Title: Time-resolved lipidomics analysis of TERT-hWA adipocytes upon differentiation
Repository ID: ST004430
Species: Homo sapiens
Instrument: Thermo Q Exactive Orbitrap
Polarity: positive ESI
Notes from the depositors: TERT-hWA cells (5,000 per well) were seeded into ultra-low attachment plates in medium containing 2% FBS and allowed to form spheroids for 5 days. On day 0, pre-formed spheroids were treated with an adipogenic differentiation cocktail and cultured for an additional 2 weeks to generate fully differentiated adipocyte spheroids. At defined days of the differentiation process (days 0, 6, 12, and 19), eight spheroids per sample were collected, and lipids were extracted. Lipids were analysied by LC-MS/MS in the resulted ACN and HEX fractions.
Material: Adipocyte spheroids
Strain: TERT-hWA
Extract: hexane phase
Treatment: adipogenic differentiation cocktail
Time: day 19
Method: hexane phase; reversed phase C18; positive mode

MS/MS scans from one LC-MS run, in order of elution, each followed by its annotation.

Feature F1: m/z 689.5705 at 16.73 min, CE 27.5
57.0708 932 "C4H9+"; 67.0552 186 "C5H7+"; 69.0706 315 "C5H9+";
71.0499 435 "C4H7O+"; 71.0863 1216 "C5H11+"; 78.9002 143;
81.0706 527 "C6H9+"; 83.0863 478 "C6H11+"; 85.1019 404 "C6H13+";
89.0603 423; 90.9773 222; 95.0862 787 "C7H11+";
97.0066 589; 97.0093 217; 97.1018 441 "C7H13+";
99.0812 674 "C6H11O+"; 109.1017 420 "C8H13+"; 117.0915 250 "C6H13O2+";
123.1174 349 "C9H15+"; 125.1607 141; 134.8929 147;
216.9232 359; 239.2378 486 "C16H31O+"; 246.8878 177;
317.0705 166; 324.7281 188; 383.3172 500 "C23H43O4+";
405.2994 401 "C23H42NaO4+"; 411.3479 3542 "C25H47O4+"; 433.3298 2493 "C25H46NaO4+";
475.3094 183; 551.5046 1273; 573.4867 892 "C35H66NaO4+ (C6H12O2 lost)";
579.5364 969; 601.5175 532 "C37H70NaO4+ (C4H8O2 lost)"; 689.5701 10000 "C41H78NaO6+ precursor"
Annotation: Likely formula C41H78O6 ([M+Na]+, ion C41H78NaO6+). Likely class: Glycerolipids. (p = 0.96)

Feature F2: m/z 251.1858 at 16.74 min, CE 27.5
57.0344 662 "C3H5O+ (C9H22O4 lost)"; 57.0708 392; 59.0500 10000 "C3H7O+ (C9H20O4 lost)";
75.0448 380; 77.0604 274; 83.0863 498 "C6H11+ (C6H16O5 lost)";
89.0604 1147 "C4H9O2+ (C8H18O3 lost)"; 95.0498 342; 95.0861 283;
97.0071 311; 98.9848 7227; 99.0812 203;
101.0967 2988 "C6H13O+ (C6H14O4 lost)"; 117.0915 2020 "C6H13O2+ (C6H14O3 lost)"; 119.1070 288;
123.0809 253; 133.0862 349; 137.0963 379;
149.0237 925; 149.1175 206; 153.0703 820;
159.0421 1667; 174.9923 242; 175.1332 215;
177.0551 342; 177.1279 285; 177.1489 229;
191.1048 424; 191.1432 202; 233.0372 483;
233.1903 353
Annotation: Likely formula C12H26O5 ([M+H]+, ion C12H27O5+). Likely class: Organooxygen compounds. (p = 0.98).
Chance of each structure for C12H26O5 [M+H]+: 0.31 Tetrapropylene glycol, CC(O)COC(C)COC(C)COC(C)CO; 0.06 1-[2-[2-(2-hydroxypropoxy)propoxy]propoxy]propan-2-ol, CC(O)COCC(C)OCC(C)OCC(C)O; 0.05 3-[3-[3-(3-hydroxypropoxy)propoxy]propoxy]propan-1-ol, OCCCOCCCOCCCOCCCO; 0.03 CC(O)COC(C)COCC(C)OCC(C)O; 0.55 something else

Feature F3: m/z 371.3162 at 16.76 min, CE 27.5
55.0552 439 "C4H7+"; 56.9980 341; 57.0708 2240 "C4H9+";
71.0863 3823 "C5H11+"; 73.0475 644; 82.9282 427;
83.0862 470; 91.0580 1901; 97.0080 1238;
98.9198 805; 101.0603 3401 "C5H9O2+"; 106.8965 440;
107.0533 368; 107.9672 422; 108.0623 444;
109.8768 394; 111.0447 3792 "C6H7O2+"; 129.0550 10000 "C6H9O3+";
133.0859 406; 133.1047 603; 147.0655 9580 "C6H11O4+";
171.1020 2942; 189.1126 912; 231.1595 1060;
235.1454 383; 246.2053 395; 266.9992 454;
268.2643 1154; 285.0097 651; 327.0554 444;
329.0849 1055; 337.1415 391; 355.0697 876
Annotation: C22H42O4, [M+H]+: Di(2-ethylhexyl) adipate or an isomer (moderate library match). O=C(CCCCC(=O)OCC(CC)CCCC)OCC(CC)CCCC. (Fatty Acyls)

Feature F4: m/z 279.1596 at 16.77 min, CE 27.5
57.0708 2062 "C4H9+"; 149.0236 10000 "C8H5O3+ (C8H18O lost)"; 167.0342 569 "C8H7O4+ (C8H16 lost)";
191.0706 1465 "C11H11O3+ (C5H12O lost)"; 209.0812 2026 "C11H13O4+ (C5H10 lost)"
Annotation: Likely formula C16H22O4 ([M+H]+, ion C16H23O4+). Likely class: Benzene and substituted derivatives. (p = 0.96).
Chance of each structure for C16H22O4 [M+H]+: 0.06 2-O-pentan-2-yl 1-O-propyl benzene-1,2-dicarboxylate, CCCOC(=O)c1ccccc1C(=O)OC(C)CCC; 0.04 Dibutyl phthalate, CCCCOC(=O)c1ccccc1C(=O)OCCCC; 0.03 Diisobutyl phthalate, CC(C)COC(=O)c1ccccc1C(=O)OCC(C)C; 0.87 something else

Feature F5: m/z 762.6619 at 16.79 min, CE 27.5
57.0707 1614 "C4H9+"; 67.0550 3203 "C5H7+"; 69.0707 2233 "C5H9+";
71.0863 2418 "C5H11+"; 79.0550 950 "C6H7+"; 81.0706 4702 "C6H9+";
83.0863 4460 "C6H11+"; 85.0655 1301 "C5H9O+"; 90.9773 1005;
91.0550 2539 "C7H7+"; 93.0704 1936 "C7H9+"; 95.0862 5317 "C7H11+";
97.0079 4053; 97.1018 3174 "C7H13+"; 109.1017 2612 "C8H13+";
111.1172 1338 "C8H15+"; 121.1017 1526 "C9H13+"; 123.1173 2157 "C9H15+";
133.1016 1636 "C10H13+"; 135.1172 3254 "C10H15+"; 137.1325 1260 "C10H17+";
151.1121 953 "C10H15O+"; 158.9645 1919; 218.9201 3413;
226.9521 4810; 237.2212 1088; 239.2370 1268 "C16H31O+";
265.2529 1169 "C18H33O+"; 313.2747 1080 "C19H37O3+"; 463.3797 4839 "C29H51O4+";
489.3951 10000 "C31H53O4+"; 491.4113 4194 "C31H55O4+"; 519.4398 1002;
549.4884 3186 "C35H65O4+"; 575.5035 1884 "C37H67O4+ (C10H21NO2 lost)"; 577.5209 6094 "C37H69O4+ (C10H19NO2 lost)"
Annotation: [M+NH4]+ of TG 44:3, C47H84O6 (rule-based lipid annotation).

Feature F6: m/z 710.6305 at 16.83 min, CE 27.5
57.0708 1873 "C4H9+"; 67.0551 1211 "C5H7+"; 69.0707 1230 "C5H9+";
71.0863 2673 "C5H11+"; 81.0706 1580 "C6H9+"; 83.0862 1519 "C6H11+";
85.1019 1060 "C6H13+"; 93.0703 407 "C7H9+"; 95.0861 3005 "C7H11+";
97.0064 1040; 97.1019 1664 "C7H13+"; 99.0810 3020 "C6H11O+";
107.0860 533 "C8H11+"; 109.1016 1268 "C8H13+"; 111.1173 867 "C8H15+";
117.0915 814 "C6H13O2+"; 121.1015 776 "C9H13+"; 123.1174 1140 "C9H15+";
127.1119 793 "C8H15O+"; 135.1169 1172 "C10H15+"; 137.1328 423 "C10H17+";
226.9517 325; 237.2220 435 "C16H29O+"; 239.2374 865 "C16H31O+";
265.2532 877 "C18H33O+"; 411.3476 4446 "C25H47O4+"; 437.3633 10000 "C27H49O4+";
439.3794 2163 "C27H51O4+"; 496.2688 367; 497.2704 334;
523.4745 426 "C33H63O4+ (C10H21NO2 lost)"; 549.4892 1910 "C35H65O4+ (C8H19NO2 lost)"; 551.5043 525 "C35H67O4+ (C8H17NO2 lost)";
553.3348 585; 577.5200 3850 "C37H69O4+ (C6H15NO2 lost)"; 627.4267 319
Annotation: Level 3: TG 40:1 | C43H80O6 | [M+NH4]+.

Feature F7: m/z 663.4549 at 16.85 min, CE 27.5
55.0297 398; 57.0708 317; 97.0066 359;
383.1404 288; 439.2044 2588 "C26H32O4P+"; 495.2668 10000 "C30H40O4P+ (C12H24 lost)";
551.3296 3813 "C34H48O4P+ (C8H16 lost)"; 555.3246 984; 607.3935 725 "C38H56O4P+ (C4H8 lost)";
611.3859 597
Annotation: Neutral formula C42H63O4P ([M+H]+); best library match Tris(2,4-di-tert-butylphenyl)phosphate, SMILES CC(C)(C)c1ccc(OP(=O)(Oc2ccc(C(C)(C)C)cc2C(C)(C)C)Oc2ccc(C(C)(C)C)cc2C(C)(C)C)c(C(C)(C)C)c1. (Organic acids and derivatives > Organic phosphoric acids and derivatives)

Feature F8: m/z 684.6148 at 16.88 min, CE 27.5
57.0708 2258 "C4H9+"; 69.0706 753 "C5H9+"; 71.0499 1603 "C4H7O+";
71.0863 2935 "C5H11+"; 73.0476 440; 81.0706 1333 "C6H9+";
83.0862 1207 "C6H11+"; 85.1019 1108 "C6H13+"; 89.0604 531;
91.0581 1768; 95.0862 1973 "C7H11+"; 97.0079 620;
97.1018 1113 "C7H13+"; 99.0811 1553 "C6H11O+"; 109.1017 1383 "C8H13+";
111.1173 446 "C8H15+"; 117.0915 571 "C6H13O2+"; 123.1173 964 "C9H15+";
167.0557 717 "C5H11O6+"; 216.9230 939; 218.9204 1112;
225.0435 853; 226.9520 1166; 239.0952 1935;
239.2374 911 "C16H31O+"; 285.0095 424; 299.0624 615;
355.0711 975; 359.0290 3760; 383.3165 2534 "C23H43O4+";
401.0757 442; 411.3479 10000 "C25H47O4+"; 419.0865 872;
429.0892 689; 551.5038 1783 "C35H67O4+ (C6H15NO2 lost)"; 579.5355 1819 "C37H71O4+ (C4H11NO2 lost)"
Annotation: [M+NH4]+ of TG 38:0, C41H78O6 (rule-based lipid annotation).

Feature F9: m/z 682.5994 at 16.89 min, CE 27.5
57.0708 1497 "C4H9+"; 69.0706 914 "C5H9+"; 71.0499 2294 "C4H7O+";
71.0863 2179 "C5H11+"; 80.9486 900; 81.0706 1829 "C6H9+";
83.0862 1766 "C6H11+"; 85.1018 1236 "C6H13+"; 89.0604 596;
90.9773 1008; 95.0861 2671 "C7H11+"; 97.0054 1395;
97.0090 2084; 97.1018 1055 "C7H13+"; 99.0811 1499 "C6H11O+";
109.1017 1035 "C8H13+"; 111.1174 651 "C8H15+"; 117.0914 618 "C6H13O2+";
123.1172 1057 "C9H15+"; 135.1171 1298 "C10H15+"; 137.1327 719 "C10H17+";
149.1331 767 "C11H17+"; 158.9643 1010; 216.9231 6670;
226.9520 3640; 237.2217 612 "C16H29O+"; 239.2377 803 "C16H31O+";
265.2529 828 "C18H33O+"; 342.8703 637; 383.3157 3325 "C23H43O4+";
409.3321 10000 "C25H45O4+"; 411.3485 2754 "C25H47O4+"; 510.3750 445;
549.4889 2537 "C35H65O4+ (C6H15NO2 lost)"; 553.3401 540; 577.5197 3225 "C37H69O4+ (C4H11NO2 lost)"
Annotation: triacylglycerol; TG 38:1; C41H76O6; [M+NH4]+.

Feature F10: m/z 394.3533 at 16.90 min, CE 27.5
52.9112 324; 57.0708 624 "C4H9+"; 57.9183 355;
62.9119 307; 62.9825 478; 71.0862 477 "C5H11+";
87.0810 393; 89.0604 7070; 97.0071 1353;
107.0709 1328 "C4H11O3+"; 133.0863 6333; 149.0235 365;
149.1175 995 "C7H17O3+"; 151.0969 1293 "C6H15O4+"; 161.8642 340;
177.1126 1081; 192.0216 378; 195.1231 10000 "C8H19O5+ (C13H29N lost)";
251.0488 539
Annotation: Likely formula C21H44O5 ([M+NH4]+, ion C21H48NO5+). Likely class: Organooxygen compounds. (p = 0.96).
Chance of each structure for C21H44O5 [M+NH4]+: 0.13 2-[2-[2-(2-tridecoxyethoxy)ethoxy]ethoxy]ethanol, CCCCCCCCCCCCCOCCOCCOCCOCCO; 0.06 2-[2-[2-(2-tridecan-7-yloxyethoxy)ethoxy]ethoxy]ethanol, CCCCCCC(CCCCCC)OCCOCCOCCOCCO; 0.04 CCCCCCCCCCCC(C)OCCOCCOCCOCCO (in silico); 0.77 something else

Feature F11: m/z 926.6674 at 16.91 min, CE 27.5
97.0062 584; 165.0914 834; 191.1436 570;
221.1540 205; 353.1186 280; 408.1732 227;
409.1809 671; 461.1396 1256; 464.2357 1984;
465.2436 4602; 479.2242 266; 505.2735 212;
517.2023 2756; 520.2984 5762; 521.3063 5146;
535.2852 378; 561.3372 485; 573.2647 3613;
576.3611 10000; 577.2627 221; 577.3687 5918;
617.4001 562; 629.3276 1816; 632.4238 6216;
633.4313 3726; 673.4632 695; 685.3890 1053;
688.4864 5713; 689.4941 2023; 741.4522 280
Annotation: No confident match or formula.

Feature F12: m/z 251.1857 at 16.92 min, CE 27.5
57.0344 790 "C3H5O+ (C9H22O4 lost)"; 57.0708 446 "C4H9+ (C8H18O5 lost)"; 59.0501 10000 "C3H7O+ (C9H20O4 lost)";
61.0656 314; 75.0448 396; 77.0604 233;
83.0862 560 "C6H11+ (C6H16O5 lost)"; 89.0605 1323 "C4H9O2+ (C8H18O3 lost)"; 95.0499 412 "C6H7O+ (C6H20O4 lost)";
97.0074 401; 98.9848 7056; 99.0812 204;
101.0967 3108 "C6H13O+ (C6H14O4 lost)"; 117.0915 2018 "C6H13O2+ (C6H14O3 lost)"; 119.1071 406 "C6H15O2+ (C6H12O3 lost)";
133.0863 310; 137.0964 365; 149.0236 783;
153.0703 753; 159.0420 2031; 174.9925 271;
177.0551 305; 177.1487 225; 191.1046 429;
195.1150 255; 233.0367 398; 233.1532 203;
233.1906 387
Annotation: Likely formula C12H26O5 ([M+H]+, ion C12H27O5+). Likely class: Organooxygen compounds. (p = 0.98).
Chance of each structure for C12H26O5 [M+H]+: 0.31 Tetrapropylene glycol, CC(O)COC(C)COC(C)COC(C)CO; 0.06 1-[2-[2-(2-hydroxypropoxy)propoxy]propoxy]propan-2-ol, CC(O)COCC(C)OCC(C)OCC(C)O; 0.05 3-[3-[3-(3-hydroxypropoxy)propoxy]propoxy]propan-1-ol, OCCCOCCCOCCCOCCCO; 0.03 CC(O)COC(C)COCC(C)OCC(C)O; 0.55 something else

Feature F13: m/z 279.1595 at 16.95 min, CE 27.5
57.0708 2095 "C4H9+"; 149.0236 10000 "C8H5O3+ (C8H18O lost)"; 167.0342 543 "C8H7O4+ (C8H16 lost)";
191.0706 1438 "C11H11O3+ (C5H12O lost)"; 209.0812 2078 "C11H13O4+ (C5H10 lost)"
Annotation: Likely formula C16H22O4 ([M+H]+, ion C16H23O4+). Likely class: Benzene and substituted derivatives. (p = 0.96).
Chance of each structure for C16H22O4 [M+H]+: 0.06 2-O-pentan-2-yl 1-O-propyl benzene-1,2-dicarboxylate, CCCOC(=O)c1ccccc1C(=O)OC(C)CCC; 0.04 Dibutyl phthalate, CCCCOC(=O)c1ccccc1C(=O)OCCCC; 0.03 Diisobutyl phthalate, CC(C)COC(=O)c1ccccc1C(=O)OCC(C)C; 0.87 something else

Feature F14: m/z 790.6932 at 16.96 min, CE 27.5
55.0551 392; 57.0708 426 "C4H9+"; 67.0551 1389 "C5H7+";
69.0707 1631 "C5H9+"; 71.0863 324; 79.0550 235;
81.0706 2113 "C6H9+"; 83.0863 1837 "C6H11+"; 85.0655 201;
93.0705 507 "C7H9+"; 95.0862 2017 "C7H11+"; 97.1018 1555 "C7H13+";
107.0861 557 "C8H11+"; 109.1017 1743 "C8H13+"; 111.0809 244;
111.1173 860 "C8H15+"; 121.1016 2112 "C9H13+"; 123.1172 982 "C9H15+";
135.1171 1976 "C10H15+"; 137.1328 617 "C10H17+"; 149.1328 908 "C11H17+";
153.1276 267; 163.1485 296; 191.1798 531 "C14H23+";
209.1904 1078 "C14H25O+"; 219.2111 688 "C16H27+"; 237.2217 1826 "C16H29O+";
283.2275 218; 311.2585 367; 519.4421 10000 "C33H59O4+";
547.4733 4563 "C35H63O4+"
Annotation: triacylglycerol; TG 46:3; C49H88O6; [M+NH4]+. Sum composition; the individual chains are not resolved.

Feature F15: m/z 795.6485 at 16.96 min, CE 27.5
57.0708 182 "C4H9+"; 67.0551 306 "C5H7+"; 69.0707 454 "C5H9+";
81.0706 590 "C6H9+"; 83.0863 526 "C6H11+"; 93.0705 110;
95.0862 548 "C7H11+"; 97.0079 112; 97.1018 465 "C7H13+";
107.0862 180 "C8H11+"; 109.1017 515 "C8H13+"; 111.0809 110;
111.1175 251 "C8H15+"; 121.1016 603 "C9H13+"; 123.1173 267 "C9H15+";
135.1171 446 "C10H15+"; 137.1329 155 "C10H17+"; 149.1328 277 "C11H17+";
191.1799 163 "C14H23+"; 209.1906 251 "C14H25O+"; 219.2112 160 "C16H27+";
237.2218 578 "C16H29O+"; 249.1833 68; 277.2148 89;
513.3931 74; 519.4421 2822; 541.4241 3340 "C33H58NaO4+";
547.4734 1439; 569.4553 1718 "C35H62NaO4+"; 795.6487 10000 "C49H88NaO6+ precursor"
Annotation: Likely formula C49H88O6 ([M+Na]+, ion C49H88NaO6+). Likely class: Glycerolipids. (p = 0.93)

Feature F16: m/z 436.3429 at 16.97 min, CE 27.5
51.0508 364; 57.0708 1743 "C4H9+"; 71.0864 3354 "C5H11+";
89.0603 375; 96.9224 1068; 97.0049 501;
97.0082 2710; 133.0860 433; 134.0644 387;
146.0984 359; 148.1064 316; 149.0236 10000 "C8H5O3+";
164.9211 1482; 167.0343 2517 "C8H7O4+"; 191.0708 1046 "C11H11O3+";
209.0813 1898 "C11H13O4+"; 232.9080 1812; 300.8963 378;
315.9082 367; 326.8315 381; 337.1793 357;
358.1962 358
Annotation: The ion is C26H46NO4+. Likely class: Benzene and substituted derivatives. (p = 0.95).
Chance of each structure for C26H42O4 [M+NH4]+: 0.30 Diisononyl phthalate, CC(C)CCCCCCOC(=O)c1ccccc1C(=O)OCCCCCCC(C)C; 0.05 Dinonyl phthalate, CCCCCCCCCOC(=O)c1ccccc1C(=O)OCCCCCCCCC; 0.03 Octyl decyl phthalate, CCCCCCCCCCOC(=O)c1ccccc1C(=O)OCCCCCCCC; 0.62 something else

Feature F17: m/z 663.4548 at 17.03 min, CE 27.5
55.0297 448; 57.0708 248; 97.0069 393;
383.1417 526 "C22H24O4P+"; 439.2044 2773 "C26H32O4P+"; 495.2671 10000 "C30H40O4P+ (C12H24 lost)";
495.3052 208; 499.2609 219; 551.3301 3689 "C34H48O4P+ (C8H16 lost)";
555.3251 876; 607.3929 803 "C38H56O4P+ (C4H8 lost)"; 611.3864 690
Annotation: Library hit: Tris(2,4-di-tert-butylphenyl)phosphate; C42H63O4P; [M+H]+; CC(C)(C)c1ccc(OP(=O)(Oc2ccc(C(C)(C)C)cc2C(C)(C)C)Oc2ccc(C(C)(C)C)cc2C(C)(C)C)c(C(C)(C)C)c1. Compound class: Organic phosphoric acids and derivatives.

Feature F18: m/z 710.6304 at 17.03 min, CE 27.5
55.0552 469 "C4H7+"; 57.0708 3159 "C4H9+"; 67.0551 912 "C5H7+";
69.0707 1527 "C5H9+"; 71.0864 3301 "C5H11+"; 81.0706 2472 "C6H9+";
83.0863 1210 "C6H11+"; 85.1018 903 "C6H13+"; 95.0861 2861 "C7H11+";
97.0061 2495; 97.0095 692; 97.1018 1160 "C7H13+";
99.0810 1681 "C6H11O+"; 109.1017 1360 "C8H13+"; 111.1174 525 "C8H15+";
117.0917 650 "C6H13O2+"; 121.1016 1198 "C9H13+"; 123.1172 1157 "C9H15+";
127.1121 1219 "C8H15O+"; 135.1172 757 "C10H15+"; 137.1329 707 "C10H17+";
149.1327 531 "C11H17+"; 152.9299 455; 226.9522 783;
237.2220 769 "C16H29O+"; 239.2375 1024 "C16H31O+"; 247.2426 508 "C18H31+";
265.2532 901 "C18H33O+"; 411.3485 3940 "C25H47O4+"; 437.3638 10000 "C27H49O4+";
439.3798 3464 "C27H51O4+"; 465.3963 598 "C29H53O4+"; 549.4908 2413 "C35H65O4+ (C8H19NO2 lost)";
553.3348 449; 577.5205 3013 "C37H69O4+ (C6H15NO2 lost)"; 609.4003 480
Annotation: [M+NH4]+ of TG 40:1, C43H80O6 (rule-based lipid annotation).
